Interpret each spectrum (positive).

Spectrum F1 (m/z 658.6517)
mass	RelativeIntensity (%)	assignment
252.2689	9	C17H34N+
264.2689	100	C18H34N+
280.3000	7	C19H38N+
282.2796	15	C18H36NO+
292.3000	96	C20H38N+
310.3106	11	C20H40NO+
640.6382	7	C44H82NO+
658.6553	15	precursor
Call: Ion formula C44H84NO2+; adduct and structure open. Class: Sphingolipids.

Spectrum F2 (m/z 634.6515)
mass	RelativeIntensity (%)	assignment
59.0496	4	C3H7O+
84.9487	5
111.1166	6	C8H15+
141.9541	5
156.0373	6
172.9436	5
194.2195	5
194.2465	6
245.9253	5
264.2672	6
265.2722	6
268.3002	100	C18H38N+
286.3100	25	C18H40NO+
546.2064	5
616.6398	59	C42H82NO+
634.6562	11	precursor
Call: Ion C42H84NO2+, likely [M+H]+ of C42H83NO2; structure open.
Structure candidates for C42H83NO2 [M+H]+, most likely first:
  N-[(2S,3R)-3-hydroxyoctadecan-2-yl]tetracos-15-enamide, CCCCCCCCC=CCCCCCCCCCCCCCC(=O)NC(C)C(O)CCCCCCCCCCCCCCC 30%
  CCCCCCCCC=CCCCCCCCCCCCCCC(=O)NCCCCCCCCCCCCCCCCCCO (in silico) 3%
  not listed 67%

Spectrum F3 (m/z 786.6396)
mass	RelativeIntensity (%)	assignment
184.0741	71	C5H15NO4P+
185.1017	9
216.9107	9
278.9528	10
339.2891	100	C21H39O3+
367.3193	35
391.2673	11
392.0234	9
395.3503	29
444.2871	11	C23H43NO5P+
448.3540	17	C24H51NO4P+
779.6869	11
Call: Ion formula C45H89NO7P+; adduct and structure open.

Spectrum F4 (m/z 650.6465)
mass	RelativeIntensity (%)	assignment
60.0448	5	C2H6NO+
266.2838	11	C18H36N+
284.2948	26	C18H38NO+
302.3048	10	C18H40NO2+
614.6235	5	C42H80NO+
632.6346	100	C42H82NO2+
650.6442	5	precursor
Call: Ion formula C42H84NO3+; adduct and structure open.

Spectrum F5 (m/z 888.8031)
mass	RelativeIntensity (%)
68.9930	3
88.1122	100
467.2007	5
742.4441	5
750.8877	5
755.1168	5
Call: Ion formula C56H106NO6+; adduct and structure open. Class: Glycerolipids.

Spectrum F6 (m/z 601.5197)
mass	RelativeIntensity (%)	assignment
55.0546	2	C4H7+
57.0704	2	C4H9+
67.0545	16	C5H7+
69.0701	11	C5H9+
71.0859	2	C5H11+
79.0543	5	C6H7+
81.0701	31	C6H9+
83.0857	18	C6H11+
85.1013	2	C6H13+
89.0595	3
93.0700	6	C7H9+
95.0856	28	C7H11+
97.1014	12	C7H13+
107.0859	4	C8H11+
109.1012	20	C8H13+
111.1170	3	C8H15+
113.0961	2	C7H13O+
121.1015	12	C9H13+
123.1169	12	C9H15+
133.0860	4
133.1012	4	C10H13+
135.1168	9	C10H15+
137.1323	4	C10H17+
147.1169	2	C11H15+
149.1329	7	C11H17+
151.1487	2	C11H19+
161.1327	2	C12H17+
163.1486	6	C12H19+
165.1642	2	C12H21+
177.1129	2
177.1639	2	C13H21+
247.2421	2	C18H31+
263.2377	8	C18H31O+
265.2536	10	C18H33O+
404.8471	2
601.5195	100	precursor
Call: Ion C39H69O4+, likely [M+H-H2O]+ of C39H70O5; structure open.

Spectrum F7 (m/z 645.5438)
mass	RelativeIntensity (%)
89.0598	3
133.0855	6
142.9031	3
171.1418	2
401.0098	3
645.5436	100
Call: Ion formula probably C39H74NaO5+.

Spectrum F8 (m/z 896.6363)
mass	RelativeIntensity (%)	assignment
63.9374	4
78.0399	3
90.0649	4
107.0066	4
123.1026	4
126.9458	4
184.0734	100
207.9981	71	C3H8NNaO6P+
416.4077	4
503.9935	4
592.3646	4
656.3956	4
689.6439	6
753.1322	4
Call: Ion formula C48H92NNaO10P+; adduct and structure open.

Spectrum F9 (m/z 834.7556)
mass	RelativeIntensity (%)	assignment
67.0545	3
69.0701	3
71.0857	7	C5H11+
81.0699	13	C6H9+
83.0857	9	C6H11+
85.1013	3
95.0856	17	C7H11+
97.1014	9	C7H13+
109.1015	11	C8H13+
111.1169	7	C8H15+
121.1013	10	C9H13+
123.1172	10	C9H15+
135.1170	6	C10H15+
237.2217	10	C16H29O+
251.2363	3
265.2531	11	C18H33O+
521.4552	7	C33H61O4+
535.4732	82	C34H63O4+
537.4847	4
547.4755	16
549.4886	69	C35H65O4+
561.4881	37	C36H65O4+
563.5043	100	C36H67O4+
575.5046	41	C37H67O4+
577.5197	3
589.5206	26	C38H69O4+
Call: Lipid: TG 49:2 (C52H96O6, [M+NH4]+). Only the total of carbons and double bonds is known.

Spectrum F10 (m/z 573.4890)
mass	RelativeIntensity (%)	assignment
67.0543	17	C5H7+
69.0701	19	C5H9+
81.0698	20	C6H9+
83.0857	31	C6H11+
95.0857	18	C7H11+
109.1014	19	C8H13+
111.1165	9	C8H15+
121.1015	17	C9H13+
123.1164	14	C9H15+
135.1164	14	C10H15+
195.7678	8
314.6855	10
573.4906	100	precursor
Call: Precursor ion composition C37H65O4+; no structure assigned.

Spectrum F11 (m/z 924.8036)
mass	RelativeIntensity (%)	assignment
81.0701	67	C6H9+
95.0861	62	C7H11+
339.2897	65	C21H39O3+
415.1787	48
483.0001	53
575.4963	53
577.5186	80	C37H69O4+
625.5176	100	C41H69O4+
871.4825	54
900.5752	61
Call: Ion formula probably C59H106NO6+.

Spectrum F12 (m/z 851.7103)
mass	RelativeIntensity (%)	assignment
74.0969	1
92.1226	1
95.0855	1	C7H11+
109.1014	1	C8H13+
128.1461	1
136.0944	1
329.7674	1
384.2349	1
547.4742	3	C35H63O4+
549.4844	1	C33H66NaO4+
569.4528	9	C35H62NaO4+
571.4736	3	C37H63O4+
575.5045	4	C37H67O4+
597.4863	12
645.0324	1
654.7933	1
674.4690	1
738.7959	1
851.7109	100	precursor
Call: Ion C53H96NaO6+, likely [M+Na]+ of C53H96O6; structure open. Class: Glycerolipids.

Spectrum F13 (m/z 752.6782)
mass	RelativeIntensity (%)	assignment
64.9622	15
73.9710	14
88.1121	100
103.8876	16
109.1008	20	C8H13+
218.1461	19
223.8591	18
481.4238	41	C30H57O4+
507.4428	31	C32H59O4+
590.8101	20
Call: Ion formula C46H90NO6+; adduct and structure open.

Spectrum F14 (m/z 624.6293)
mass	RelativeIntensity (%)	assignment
111.9704	5
116.8777	5
144.9353	5
175.8501	6
311.2950	9	C20H39O2+
340.3574	23	C22H46NO+
544.8067	6
624.6292	100	precursor
Call: Ion formula C40H82NO3+; adduct and structure open.

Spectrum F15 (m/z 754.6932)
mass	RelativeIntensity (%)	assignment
59.0494	15	C3H7O+
83.8711	13
88.1118	15	C5H14N+
97.1014	15	C7H13+
318.0337	17
481.4226	89
495.4388	69
509.4562	100	C32H61O4+
523.4651	24
537.4869	17	C34H65O4+
554.6423	19
Call: Formula only (level 4): ion C46H92NO6+; adduct uncertain.

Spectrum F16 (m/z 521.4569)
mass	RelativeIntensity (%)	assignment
57.0702	8	C4H9+
67.0544	5	C5H7+
69.0700	5	C5H9+
71.0858	9	C5H11+
81.0700	10	C6H9+
83.0857	8	C6H11+
85.1012	8	C6H13+
95.0856	21	C7H11+
97.1012	8	C7H13+
102.0515	5
109.1013	10	C8H13+
111.1169	6	C8H15+
123.1167	9	C9H15+
211.2071	5
521.4570	100	precursor
Call: Ion formula C33H61O4+; adduct and structure open.

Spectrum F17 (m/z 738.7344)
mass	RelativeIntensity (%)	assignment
60.0445	21	C2H6NO+
151.1511	9
168.9572	9
320.3289	10
324.3274	14	C21H42NO+
338.3424	12	C22H44NO+
496.9830	10
506.1652	12
720.7204	100	C47H94NO3+
Call: Ion C47H96NO4+, likely [M+H]+ of C47H95NO4; structure open.

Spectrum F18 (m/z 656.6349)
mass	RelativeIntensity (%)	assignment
65.9299	6
119.1442	8
252.2688	10	C17H34N+
262.2526	100	C18H32N+
264.2692	86	C18H34N+
280.2637	15	C18H34NO+
290.2826	15
656.6259	9
Call: Cer 44:3;O2, C44H83NO3, [M+H-H2O]+; ceramide by its class-specific fragments.

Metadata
Sample origin: Homo sapiens
Acquired on: Thermo Q Exactive Orbitrap
Extract: butanol-methanol 1:1
Material: prostate cancer cells
Genotype: wild type control
Strain: 22Rv1
This injection: chromatography: Reversed phase; Acquity CSH C18 (100 x 2.1mm, 1.7um); condition: 22rv1_CTL
Dataset: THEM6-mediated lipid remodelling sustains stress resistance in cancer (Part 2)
